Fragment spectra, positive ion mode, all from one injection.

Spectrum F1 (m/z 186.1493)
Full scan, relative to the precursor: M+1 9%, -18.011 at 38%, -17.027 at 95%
strong (>30%): 93.0701 [C7H9+] 81.0699 [C6H9+] 107.0857 [C8H11+] 95.0860 [C7H11+] 123.1165 [C9H15+] 83.0859 [C6H11+]
ID: Composition C10H20NO2+; not identified further. (p = 1.00). Observed at 1248 s. Collision energy 40.

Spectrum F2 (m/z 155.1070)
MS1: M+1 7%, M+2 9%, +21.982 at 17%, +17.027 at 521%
strong (>30%): 67.0545 [C5H7+] 109.1015 [C8H13+] 114.0917 83.0493 [C5H7O+]
medium (5-30%): 111.0443 [C6H7O2+] 81.0701 [C6H9+] 113.0598 [C6H9O2+] 55.0546 [C4H7+] 95.0856 [C7H11+] 98.9845 155.1069 [C9H15O2+ precursor] 99.0444 [C5H7O2+] 127.0755 [C7H11O2+] 137.0963 [C9H13O+] 71.0495 [C4H7O+] 85.0649 [C5H9O+] 83.0858 [C6H11+] 69.0702 [C5H9+] 69.0338 [C4H5O+] 93.0701 [C7H9+] 95.0493 [C6H7O+] 57.0338 [C3H5O+]
ID: Composition C9H15O2+; not identified further. (p = 1.00). Observed at 1247 s. Collision energy 40.

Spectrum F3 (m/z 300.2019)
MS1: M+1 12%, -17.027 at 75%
strong (>30%): 89.0600 [C4H9O2+] 283.1758 [C12H27O7+] 133.0863 [C6H13O3+] 152.1078 [C9H14NO+]
medium (5-30%): 177.1128 143.0710 [C7H11O3+] 113.0135 272.1484 135.8231
ID: Composition C12H30NO7+; not identified further. (p = 0.99). Observed at 1249 s. Collision energy 40.

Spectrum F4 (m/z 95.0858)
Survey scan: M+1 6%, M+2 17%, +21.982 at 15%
strong (>30%): 95.0857 [C7H11+ precursor] 67.0545 [C5H7+]
medium (5-30%): 55.0546 [C4H7+] 68.0495 93.0704
ID: Composition C7H11+; not identified further. (p = 0.99). Observed at 1243 s. Collision energy 40.

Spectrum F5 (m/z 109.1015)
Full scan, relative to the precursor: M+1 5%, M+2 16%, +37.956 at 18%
strong (>30%): 109.1015 [C8H13+ precursor] 67.0545 [C5H7+] 81.0702 [C6H9+]
medium (5-30%): 55.0546 [C4H7+] 54.0012
ID: Composition C8H13+; not identified further. (p = 1.00). Observed at 1247 s. Collision energy 40.

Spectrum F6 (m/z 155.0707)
strong (>30%): 155.0708 [C8H11O3+ precursor] 67.0546 [C5H7+] 109.1016 114.0917 83.0495 [C5H7O+]
medium (5-30%): 55.0546 [C4H7+] 111.0445 [C6H7O2+] 81.0701 [C6H9+] 113.0604 [C6H9O2+] 127.0756 [C7H11O2+] 99.0446 [C5H7O2+] 95.0858 98.9843 85.0652 [C5H9O+] 137.0966 71.0493 [C4H7O+] 111.0809 [C7H11O+] 69.0701 [C5H9+] 93.0705 [C7H9+] 69.0338 [C4H5O+] 83.0858 [C6H11+] 79.0545 [C6H7+]
ID: Composition C8H11O3+; not identified further. Possibly formed in the source. (p = 0.99). Observed at 1250 s. Collision energy 40.

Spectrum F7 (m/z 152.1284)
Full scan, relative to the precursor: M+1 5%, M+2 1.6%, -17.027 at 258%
strong (>30%): 73.0650 [C4H9O+] 59.0495 [C3H7O+] 89.0600 [C4H9O2+] 135.1021 [C6H15O3+]
medium (5-30%): 117.0911 [C6H13O2+] 90.0634
weak (<5%): 120.0454 81.0457
ID: C6H18NO3+; most likely C6H14O3 as [M+NH4]+. No structure assigned. Class: Organooxygen compounds. (p = 0.97). Observed at 1246 s. Collision energy 40.
Structure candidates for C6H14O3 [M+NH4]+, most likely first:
  60% 2-(2-Ethoxyethoxy)ethanol, CCOCCOCCO
  40% none of these

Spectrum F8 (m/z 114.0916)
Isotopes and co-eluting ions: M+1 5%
strong (>30%): 98.0604 [C5H8NO+] 72.0810 [C4H10N+] 69.0701 [C5H9+] 80.0577
medium (5-30%): 55.0547 [C4H7+] 97.0844 98.0668 70.0734 92.1296 103.1332
ID: C6H12NO+; most likely C6H11NO as [M+H]+. No structure assigned. (p = 0.98). Observed at 1243 s. Collision energy 40.
Structure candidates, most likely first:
  28% Caprolactam, OC1=NCCCCC1 as [M+H]+
  7% beta-Homovaline, CC(C)C(N)CC(=O)O as [M+H-H2O]+
  65% none of these

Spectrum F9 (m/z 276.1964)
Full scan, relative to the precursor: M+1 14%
strong (>30%): 234.1858 [C15H24NO+] 276.1972 [C17H26NO2+ precursor]
medium (5-30%): 57.0702 [C4H9+] 233.1917 161.0968 [C11H13O+] 217.1597 [C15H21O+] 177.1281 [C12H17O+] 178.1232 [C11H16NO+]
weak (<5%): 229.2327 234.1586
ID: Composition C17H26NO2+; not identified further. (p = 0.93). Observed at 1249 s. Collision energy 40.

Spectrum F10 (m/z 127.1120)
strong (>30%): 81.0702 [C6H9+] 108.1458 76.9649
ID: Composition C8H15O+; not identified further. (p = 0.97). Observed at 1242 s. Collision energy 40.

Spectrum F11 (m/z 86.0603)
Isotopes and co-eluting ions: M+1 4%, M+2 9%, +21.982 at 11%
strong (>30%): 86.0602 [C4H8NO+ precursor]
weak (<5%): 69.0337 [C4H5O+] 58.0653 [C3H8N+] 69.9512
ID: Composition C4H8NO+; not identified further. Possibly formed in the source. (p = 1.00). Observed at 1245 s. Collision energy 40.

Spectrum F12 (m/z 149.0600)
strong (>30%): 121.0286 [C7H5O2+] 65.0389 [C5H5+] 121.0397
medium (5-30%): 93.0337 [C6H5O+] 111.0443 [C6H7O2+] 105.0338 [C7H5O+] 149.0597 [C9H9O2+ precursor]
weak (<5%): 73.0649
ID: Composition C9H9O2+; not identified further. (p = 1.00). Observed at 1247 s. Collision energy 40.
Structure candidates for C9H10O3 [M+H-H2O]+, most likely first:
  11% Ethyl salicylate, CCOC(=O)c1ccccc1O
  3% 2-Ethoxybenzoic acid, CCOc1ccccc1C(=O)O
  86% none of these

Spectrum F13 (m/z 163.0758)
strong (>30%): 105.0338 [C7H5O+]
medium (5-30%): 163.0756 [C10H11O2+ precursor] 89.0598 57.0703 55.0545 [C4H7+] 107.0857 [C8H11+]
weak (<5%): 145.0651 [C10H9O+] 95.0494 [C6H7O+] 101.0964 107.0704 132.0810 121.1015 91.0545
ID: Composition C10H11O2+; not identified further. (p = 1.00). Observed at 1248 s. Collision energy 40.
Structure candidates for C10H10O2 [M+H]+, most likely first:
  48% Benzoylacetone, CC(=O)CC(=O)c1ccccc1
  10% Allyl benzoate, C=CCOC(=O)c1ccccc1
  42% none of these

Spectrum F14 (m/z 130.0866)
strong (>30%): 57.0703 [C4H9+] 74.0967 [C4H12N+] 84.0447 [C4H6NO+]
medium (5-30%): 68.0498 [C4H6N+] 130.0871 [C6H12NO2+ precursor]
ID: C6H12NO2+; most likely C6H11NO2 as [M+H]+. No structure assigned. (p = 0.94). Observed at 1245 s. Collision energy 40.
Structure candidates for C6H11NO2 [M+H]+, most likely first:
  37% Pipecolic acid, O=C(O)C1CCCCN1
  4% N-(2-methylpropyl)-2-oxoacetamide, CC(C)CNC(=O)C=O
  59% none of these

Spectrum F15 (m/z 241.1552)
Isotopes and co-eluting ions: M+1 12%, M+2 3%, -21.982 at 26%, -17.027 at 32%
strong (>30%): 171.1132 [C8H15N2O2+] 241.1560 [C12H21N2O3+ precursor] 125.1077 [C7H13N2+]
medium (5-30%): 126.0918 [C7H12NO+] 195.1412
weak (<5%): 172.0977 81.0702 71.0494 69.0702
ID: Composition C12H21N2O3+; not identified further. Class: Carboxylic acids and derivatives. (p = 0.91). Observed at 1246 s. Collision energy 40.

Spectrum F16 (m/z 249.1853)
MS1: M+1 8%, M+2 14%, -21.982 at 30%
strong (>30%): 161.0964 [C11H13O+]
medium (5-30%): 249.1848 [C16H25O2+ precursor] 118.0775 [C9H10+•] 176.1201 [C12H16O+•] 150.0682 [C9H10O2+•] 133.0650 [C9H9O+] 160.1252 [C12H16+•] 59.0495 [C3H7O+] 117.0699 [C9H9+] 145.1009 [C11H13+] 95.0862 [C7H11+]
weak (<5%): 231.1742 [C16H23O+] 97.9326 138.1424 174.2143 68.8971
ID: Composition C16H25O2+; not identified further. Class: Organooxygen compounds. (p = 0.98). Observed at 1243 s. Collision energy 40.

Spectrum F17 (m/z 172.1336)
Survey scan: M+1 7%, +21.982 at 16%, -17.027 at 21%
strong (>30%): 109.1016 [C8H13+] 67.0545 [C5H7+]
medium (5-30%): 155.1070 [C9H15O2+] 126.1114 81.0703 [C6H9+] 55.0546 [C4H7+] 83.0858 [C6H11+] 95.0858 [C7H11+] 126.0923 119.0859 [C9H11+] 111.0441 111.0806 [C7H11O+] 57.0702 [C4H9+]
weak (<5%): 172.1336 [C9H18NO2+ precursor] 137.0964 [C9H13O+] 155.0701 71.0493 93.0701 91.0543 59.0494 69.0700 101.0600
ID: Composition C9H18NO2+; not identified further. (p = 1.00). Observed at 1249 s. Collision energy 40.

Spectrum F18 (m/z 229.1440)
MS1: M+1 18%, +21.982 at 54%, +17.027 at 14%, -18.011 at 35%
strong (>30%): 99.0078 [C4H3O3+]
medium (5-30%): 57.0701 [C4H9+] 117.0190 [C4H5O4+] 95.0859 [C7H11+] 194.1183 67.0543 [C5H7+] 126.9253 97.9571
ID: C12H21O4+; most likely C12H20O4 as [M+H]+. No structure assigned. Class: Fatty Acyls. (p = 0.97). Observed at 1243 s. Collision energy 40.
Structure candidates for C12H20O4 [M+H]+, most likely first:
  19% bis(2-methylpropyl) (E)-but-2-enedioate, CC(C)COC(=O)C=CC(=O)OCC(C)C
  10% Dibutyl maleate, CCCCOC(=O)C=CC(=O)OCCCC
  4% bis(2-methylpropyl) 2-methylidenepropanedioate, C=C(C(=O)OCC(C)C)C(=O)OCC(C)C
  67% none of these

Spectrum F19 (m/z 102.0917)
strong (>30%): 102.0916 [C5H12NO+ precursor]
medium (5-30%): 74.0603 [C3H8NO+] 74.0966 [C4H12N+] 58.0655 [C3H8N+]
ID: Composition C5H12NO+; not identified further. Class: Carboxylic acids and derivatives. (p = 1.00). Observed at 1249 s. Collision energy 40.

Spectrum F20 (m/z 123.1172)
strong (>30%): 81.0700 [C6H9+] 123.1171 [C9H15+ precursor]
medium (5-30%): 95.0859 [C7H11+] 86.9315
ID: Composition C9H15+; not identified further. (p = 0.96). Observed at 1247 s. Collision energy 40.

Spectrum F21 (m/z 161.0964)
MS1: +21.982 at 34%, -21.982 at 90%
strong (>30%): 161.0965 [C11H13O+ precursor] 133.0650 [C9H9O+]
medium (5-30%): 105.0703 [C8H9+] 133.1013 [C10H13+] 105.0335 [C7H5O+] 119.0855 [C9H11+] 91.0543 [C7H7+] 146.0731 [C10H10O+•] 133.0752
weak (<5%): 121.0645 [C8H9O+] 75.9266
ID: Composition C11H13O+; not identified further. (p = 1.00). Observed at 1245 s. Collision energy 40.

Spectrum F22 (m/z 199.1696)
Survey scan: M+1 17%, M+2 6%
strong (>30%): 69.0701 [C5H9+] 111.1171 [C8H15+]
medium (5-30%): 55.0546 [C4H7+] 158.1545 83.0857 [C6H11+] 111.0443 116.9622 85.0651 [C5H9O+] 57.0704 [C4H9+]
weak (<5%): 81.0699 [C6H9+] 71.0492 [C4H7O+] 107.0860 [C8H11+] 143.0857 74.0965 177.0665 142.9209 110.9255 134.9725 67.0544 95.0856 180.9804 80.9927
ID: Composition C12H23O2+; not identified further. (p = 1.00). Observed at 1246 s. Collision energy 40.

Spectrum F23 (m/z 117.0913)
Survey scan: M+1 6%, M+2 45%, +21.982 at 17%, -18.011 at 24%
strong (>30%): 59.0495 [C3H7O+] 115.0546 89.0599 [C4H9O2+] 75.9917
ID: Composition C6H13O2+; not identified further. Possibly formed in the source. (p = 0.99). Observed at 1247 s. Collision energy 40.

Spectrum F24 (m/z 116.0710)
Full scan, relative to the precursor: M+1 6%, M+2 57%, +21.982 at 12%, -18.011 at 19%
strong (>30%): 116.0710 [C5H10NO2+ precursor] 70.0654 [C4H8N+] 72.0810 [C4H10N+] 74.9277
medium (5-30%): 98.0607 [C5H8NO+] 77.9313 79.8955
ID: Composition C5H10NO2+; not identified further. (p = 0.99). Observed at 1249 s. Collision energy 40.
Structure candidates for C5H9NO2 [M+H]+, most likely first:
  12% 2-hydroxy-3-methylbut-3-enamide, C=C(C)C(O)C(N)=O
  4% 3-amino-4,4-dimethyloxetan-2-one, CC1(C)OC(=O)C1N
  3% Proline, O=C(O)C1CCCN1
  81% none of these

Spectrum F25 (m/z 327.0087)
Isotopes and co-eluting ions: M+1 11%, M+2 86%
strong (>30%): 98.9844
medium (5-30%): 174.9926 186.2236 89.0598 251.0007 57.0704 [C4H9+]
weak (<5%): 133.0858 152.0624 309.1595 251.0475 304.2072 227.7408
ID: Composition C9H19Cl3O4P+; not identified further. Class: Organic phosphoric acids and derivatives. (p = 0.98). Observed at 1246 s. Collision energy 40.
Structure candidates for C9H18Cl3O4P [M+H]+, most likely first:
  28% Tris(1-chloro-2-propyl)phosphate, CC(CCl)OP(=O)(OC(C)CCl)OC(C)CCl
  5% bis(1-chloropropan-2-yl) 2-chloropropyl phosphate, CC(Cl)COP(=O)(OC(C)CCl)OC(C)CCl
  4% Tris(2-chloropropyl) phosphate, CC(Cl)COP(=O)(OCC(C)Cl)OCC(C)Cl
  63% none of these

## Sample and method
Instrument: Thermo Q Exactive HF-X Orbitrap
Preparation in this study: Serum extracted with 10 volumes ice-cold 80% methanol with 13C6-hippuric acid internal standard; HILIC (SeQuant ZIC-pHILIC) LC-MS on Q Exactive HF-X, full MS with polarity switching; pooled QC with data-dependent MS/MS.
Method: positive ion data-dependent MS/MS
Run type: pooled QC
Run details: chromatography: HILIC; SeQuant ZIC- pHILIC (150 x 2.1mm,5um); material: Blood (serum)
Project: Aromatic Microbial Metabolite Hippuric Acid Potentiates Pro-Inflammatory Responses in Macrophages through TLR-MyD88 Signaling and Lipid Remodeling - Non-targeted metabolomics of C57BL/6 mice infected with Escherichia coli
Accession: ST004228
